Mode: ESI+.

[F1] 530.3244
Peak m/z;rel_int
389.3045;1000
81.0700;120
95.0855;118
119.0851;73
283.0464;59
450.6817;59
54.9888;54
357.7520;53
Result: Level 3: LPE 22:4 | C27H48NO7P | [M+H]+. Observed at 907 s.
Peak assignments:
81.0700: C6H9+
95.0855: C7H11+
119.0851: C9H11+
389.3045: C25H41O3+

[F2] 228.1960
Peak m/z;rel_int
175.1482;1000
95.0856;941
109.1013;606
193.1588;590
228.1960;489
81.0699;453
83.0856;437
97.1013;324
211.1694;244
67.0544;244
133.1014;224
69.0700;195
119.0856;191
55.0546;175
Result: Composition C13H26NO2+; not identified further. Likely class: Fatty Acyls. Observed at 806 s.
Peak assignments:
55.0546: C4H7+
67.0544: C5H7+
69.0700: C5H9+
81.0699: C6H9+
83.0856: C6H11+
95.0856: C7H11+
97.1013: C7H13+
109.1013: C8H13+
119.0856: C9H11+
133.1014: C10H13+ loss of C3H13NO2
175.1482: C13H19+ loss of 2 H2O + NH3
193.1588: C13H21O+ loss of H2O + NH3
211.1694: C13H23O2+ loss of NH3
228.1960: precursor

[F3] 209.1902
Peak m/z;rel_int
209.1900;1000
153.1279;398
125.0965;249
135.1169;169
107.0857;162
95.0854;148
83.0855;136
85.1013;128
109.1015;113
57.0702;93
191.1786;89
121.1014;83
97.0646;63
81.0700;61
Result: Composition C14H25O+; not identified further. Observed at 891 s.
Candidates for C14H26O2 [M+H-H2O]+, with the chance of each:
2,4,7,9-Tetramethyl-5-decyne-4,7-diol, CC(C)CC(C)(O)C#CC(C)(O)CC(C)C (0.21)
something else (0.79)
Peak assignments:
57.0702: C4H9+
81.0700: C6H9+
83.0855: C6H11+
85.1013: C6H13+
95.0854: C7H11+
97.0646: C6H9O+
107.0857: C8H11+
109.1015: C8H13+
121.1014: C9H13+ loss of C5H12O
125.0965: C8H13O+ loss of C6H12
135.1169: C10H15+ loss of C4H10O
153.1279: C10H17O+ loss of C4H8
191.1786: C14H23+ loss of H2O
209.1900: precursor

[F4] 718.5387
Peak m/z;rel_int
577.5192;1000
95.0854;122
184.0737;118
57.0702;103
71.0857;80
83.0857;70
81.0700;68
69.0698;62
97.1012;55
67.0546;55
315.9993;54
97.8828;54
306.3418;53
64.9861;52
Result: Composition C39H77NO8P+; not identified further. Likely class: Glycerophospholipids. Observed at 871 s.
Peak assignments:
57.0702: C4H9+
64.9861: HO4+
67.0546: C5H7+
69.0698: C5H9+
71.0857: C5H11+
81.0700: C6H9+
83.0857: C6H11+
95.0854: C7H11+
97.1012: C7H13+
184.0737: C5H15NO4P+
577.5192: C37H69O4+

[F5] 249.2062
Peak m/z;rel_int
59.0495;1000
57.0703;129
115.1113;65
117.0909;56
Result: C13H29O4+; most likely C13H28O4 as [M+H]+. No structure assigned. Likely class: Organooxygen compounds. Observed at 806 s.
Candidates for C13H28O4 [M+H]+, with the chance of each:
Tri(propylene glycol) butyl ether, CCCCOCC(C)OCC(C)OCC(C)O (0.11)
2-[2-(2-butoxypropoxy)propoxy]propan-1-ol, CCCCOC(C)COC(C)COC(C)CO (0.04)
3-[3-(3-butoxypropoxy)propoxy]propan-1-ol, CCCCOCCCOCCCOCCCO (0.03)
something else (0.82)
Peak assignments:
57.0703: C4H9+
59.0495: C3H7O+
115.1113: C7H15O+
117.0909: C6H13O2+

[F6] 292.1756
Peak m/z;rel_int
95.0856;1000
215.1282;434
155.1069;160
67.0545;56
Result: C13H26NO6+; most likely C13H22O6 as [M+NH4]+. No structure assigned. Likely class: Carboxylic acids and derivatives. Observed at 784 s.
Peak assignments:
67.0545: C5H7+
95.0856: C7H11+
155.1069: C9H15O2+
215.1282: C11H19O4+ loss of C2H7NO2

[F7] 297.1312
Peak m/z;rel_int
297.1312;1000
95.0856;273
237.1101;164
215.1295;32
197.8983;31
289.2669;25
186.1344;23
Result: C13H22NaO6+; most likely C13H22O6 as [M+Na]+. No structure assigned. Likely class: Carboxylic acids and derivatives. Observed at 781 s.
Candidates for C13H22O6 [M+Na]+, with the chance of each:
4,7-diacetyloxyheptyl acetate, CC(=O)OCCCC(CCCOC(C)=O)OC(C)=O (0.04)
2,2-bis(acetyloxymethyl)pentyl acetate, CCCC(COC(C)=O)(COC(C)=O)COC(C)=O (0.04)
(3,5-diacetyloxy-2,4-dimethylpentyl) acetate, CC(=O)OCC(C)C(OC(C)=O)C(C)COC(C)=O (0.04)
CCCCC(OC(C)=O)C(COC(C)=O)OC(C)=O (in silico) (0.03)
something else (0.85)
Peak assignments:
95.0856: C7H11+
237.1101: C11H18NaO4+ loss of C2H4O2
297.1312: precursor

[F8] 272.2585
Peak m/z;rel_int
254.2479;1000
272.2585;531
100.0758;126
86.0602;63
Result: C16H34NO2+; most likely C16H33NO2 as [M+H]+. No structure assigned. Observed at 847 s.
Candidates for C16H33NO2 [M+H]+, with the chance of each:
CCCCCCCCCCCCN1CCOC(O)C1 (in silico) (0.11)
something else (0.89)
Peak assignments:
86.0602: C4H8NO+
100.0758: C5H10NO+
254.2479: C16H32NO+ loss of H2O
272.2585: precursor

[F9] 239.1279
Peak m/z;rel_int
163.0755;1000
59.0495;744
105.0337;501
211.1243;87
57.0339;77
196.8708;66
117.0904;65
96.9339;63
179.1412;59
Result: C13H19O4+; most likely C13H18O4 as [M+H]+. No structure assigned. Observed at 754 s.
Candidates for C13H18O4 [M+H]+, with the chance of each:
2-[2-(2-methoxyethoxy)ethoxy]-1-phenylethanone, COCCOCCOCC(=O)c1ccccc1 (0.14)
1-(2-hydroxypropoxy)propan-2-yl benzoate, CC(O)COCC(C)OC(=O)c1ccccc1 (0.09)
something else (0.77)
Peak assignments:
57.0339: C3H5O+
59.0495: C3H7O+
105.0337: C7H5O+
117.0904: C6H13O2+
163.0755: C10H11O2+ loss of C3H8O2

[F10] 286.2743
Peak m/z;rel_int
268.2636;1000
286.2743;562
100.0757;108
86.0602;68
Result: C17H36NO2+; most likely C17H35NO2 as [M+H]+. No structure assigned. Observed at 883 s.
Peak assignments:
86.0602: C4H8NO+
100.0757: C5H10NO+
268.2636: C17H34NO+ loss of H2O
286.2743: precursor

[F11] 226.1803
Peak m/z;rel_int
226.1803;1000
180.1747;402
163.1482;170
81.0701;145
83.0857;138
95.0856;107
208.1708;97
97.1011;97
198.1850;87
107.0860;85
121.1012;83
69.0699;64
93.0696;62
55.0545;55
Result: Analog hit: FA 13:1;O2 | [M+H-H2O]+ | delta -0.9840 | +HN -O. Ion formula C13H24NO2+. Suggests O replaced by NH (such as acid to amide). Treat the relationship as a lead only. Observed at 741 s.
Peak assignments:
55.0545: C4H7+
69.0699: C5H9+
81.0701: C6H9+
83.0857: C6H11+
93.0696: C7H9+
95.0856: C7H11+
97.1011: C7H13+
107.0860: C8H11+
121.1012: C9H13+
163.1482: C12H19+ loss of CH5NO2
180.1747: C12H22N+ loss of CH2O2
226.1803: precursor

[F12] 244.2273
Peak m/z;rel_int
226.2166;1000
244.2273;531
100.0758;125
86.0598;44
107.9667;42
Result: C14H30NO2+; most likely C14H29NO2 as [M+H]+. No structure assigned. Observed at 760 s.
Peak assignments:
86.0598: C4H8NO+
100.0758: C5H10NO+
226.2166: C14H28NO+ loss of H2O
244.2273: precursor

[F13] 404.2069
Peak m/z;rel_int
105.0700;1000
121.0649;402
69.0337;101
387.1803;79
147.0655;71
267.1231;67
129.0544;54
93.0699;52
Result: C22H30NO6+; most likely C22H26O6 as [M+NH4]+. No structure assigned. Observed at 848 s.
Candidates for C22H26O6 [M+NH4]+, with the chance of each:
Cc1ccc(C2OC3COC(c4ccc(C)cc4)OC3C(C(O)CO)O2)cc1 (0.47)
Cc1ccc(C2OCC(C(O)C(O)C3COC(c4ccc(C)cc4)O3)O2)cc1 (0.09)
Cc1ccccc1C1OC2COC(c3ccccc3C)OC2C(C(O)CO)O1 (0.04)
Cc1ccc(C2OCC(C3OC(c4ccc(C)cc4)OC3C(O)CO)O2)cc1 (0.03)
something else (0.37)
Peak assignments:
69.0337: C4H5O+
93.0699: C7H9+
105.0700: C8H9+
121.0649: C8H9O+
129.0544: C6H9O3+
147.0655: C6H11O4+
267.1231: C14H19O5+
387.1803: C22H27O6+ loss of NH3

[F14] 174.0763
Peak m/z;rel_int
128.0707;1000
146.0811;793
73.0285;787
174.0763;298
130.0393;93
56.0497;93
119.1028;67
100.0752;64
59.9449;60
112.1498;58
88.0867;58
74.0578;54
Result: Composition C7H12NO4+; not identified further. Observed at 903 s.
Peak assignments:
56.0497: C3H6N+
73.0285: C3H5O2+
100.0752: C5H10NO+ loss of C2H2O3
128.0707: C6H10NO2+ loss of CH2O2
146.0811: C6H12NO3+ loss of CO
174.0763: precursor

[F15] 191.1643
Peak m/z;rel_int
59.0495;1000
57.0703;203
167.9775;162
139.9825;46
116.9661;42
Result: C10H23O3+; most likely C10H22O3 as [M+H]+. No structure assigned. Likely class: Organooxygen compounds. Observed at 710 s.
Candidates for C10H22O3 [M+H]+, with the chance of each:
1-(1-butoxypropan-2-yloxy)propan-2-ol, CCCCOCC(C)OCC(C)O (0.21)
3-(3-butoxypropoxy)propan-1-ol, CCCCOCCCOCCCO (in silico) (0.05)
2-(2-butoxypropoxy)propan-1-ol, CCCCOC(C)COC(C)CO (0.04)
something else (0.70)
Peak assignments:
57.0703: C4H9+
59.0495: C3H7O+

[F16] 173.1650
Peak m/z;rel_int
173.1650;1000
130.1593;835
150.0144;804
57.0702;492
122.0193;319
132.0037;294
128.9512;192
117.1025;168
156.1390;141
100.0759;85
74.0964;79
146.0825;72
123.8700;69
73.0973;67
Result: C9H21N2O+; most likely C9H20N2O as [M+H]+. No structure assigned. Likely class: Organic carbonic acids and derivatives. Observed at 736 s.
Candidates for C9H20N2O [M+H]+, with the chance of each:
1,1-dibutylurea, CCCCN(CCCC)C(N)=O (0.52)
something else (0.48)
Peak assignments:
57.0702: C4H9+
74.0964: C4H12N+ loss of C5H9NO
100.0759: C5H10NO+ loss of C4H11N
117.1025: C5H13N2O+ loss of C4H8
130.1593: C8H20N+ loss of HNCO
156.1390: C9H18NO+ loss of NH3
173.1650: precursor

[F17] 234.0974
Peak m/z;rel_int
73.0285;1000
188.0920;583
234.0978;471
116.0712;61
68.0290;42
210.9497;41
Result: Composition C9H16NO6+; not identified further. Likely class: Carboxylic acids and derivatives. Observed at 814 s.
Candidates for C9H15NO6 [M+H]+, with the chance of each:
2-[bis(2-formyloxyethyl)amino]ethyl formate, O=COCCN(CCOC=O)CCOC=O (0.42)
3-[bis(2-formyloxyethyl)amino]propanoic acid, O=COCCN(CCOC=O)CCC(=O)O (0.05)
3-[bis(2-carboxyethyl)amino]propanoic acid, O=C(O)CCN(CCC(=O)O)CCC(=O)O (0.04)
something else (0.49)
Peak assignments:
73.0285: C3H5O2+
116.0712: C5H10NO2+
188.0920: C8H14NO4+ loss of CH2O2
234.0978: precursor

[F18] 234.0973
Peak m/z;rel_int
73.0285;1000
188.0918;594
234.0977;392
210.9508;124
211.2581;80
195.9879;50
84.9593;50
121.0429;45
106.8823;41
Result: Composition C9H16NO6+; not identified further. Likely class: Carboxylic acids and derivatives. Observed at 758 s.
Candidates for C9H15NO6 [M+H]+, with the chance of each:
2-[bis(2-formyloxyethyl)amino]ethyl formate, O=COCCN(CCOC=O)CCOC=O (0.07)
3-[bis(2-carboxyethyl)amino]propanoic acid, O=C(O)CCN(CCC(=O)O)CCC(=O)O (0.07)
something else (0.86)
Peak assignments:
73.0285: C3H5O2+
188.0918: C8H14NO4+ loss of CH2O2
234.0977: precursor

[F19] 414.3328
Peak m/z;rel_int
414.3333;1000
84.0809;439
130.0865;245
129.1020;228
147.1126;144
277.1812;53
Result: C22H44N3O4+; most likely C22H43N3O4 as [M+H]+. No structure assigned. Likely class: Carboxylic acids and derivatives. Observed at 871 s.
Candidates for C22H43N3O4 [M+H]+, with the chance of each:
CCCCCCCCCCCCCC(=O)NCC(=O)NC(CCCCN)C(=O)O (in silico) (0.22)
something else (0.78)
Peak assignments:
84.0809: C5H10N+
129.1020: C6H13N2O+
130.0865: C6H12NO2+
147.1126: C6H15N2O2+
414.3333: precursor

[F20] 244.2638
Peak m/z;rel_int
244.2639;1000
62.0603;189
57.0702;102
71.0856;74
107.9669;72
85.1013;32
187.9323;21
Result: C15H34NO+; most likely C15H33NO as [M+H]+. No structure assigned. Observed at 857 s.
Candidates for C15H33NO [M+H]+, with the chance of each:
2-(tridecan-2-ylamino)ethanol, CCCCCCCCCCCC(C)NCCO (0.15)
something else (0.85)
Peak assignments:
57.0702: C4H9+
62.0603: C2H8NO+
71.0856: C5H11+
85.1013: C6H13+
244.2639: precursor

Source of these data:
Instrument: Q Exactive HF
Preparation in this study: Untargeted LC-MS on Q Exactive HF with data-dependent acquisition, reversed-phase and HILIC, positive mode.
Method: reversed-phase LC, positive mode, DDA
Run type: pooled QC
Dataset: Metabolomics Workbench ST001429 - GNPS MYC regulates ribosome biogenesis and mitochondrial gene expression programs through its interaction with Host Cell Factor-1
Repository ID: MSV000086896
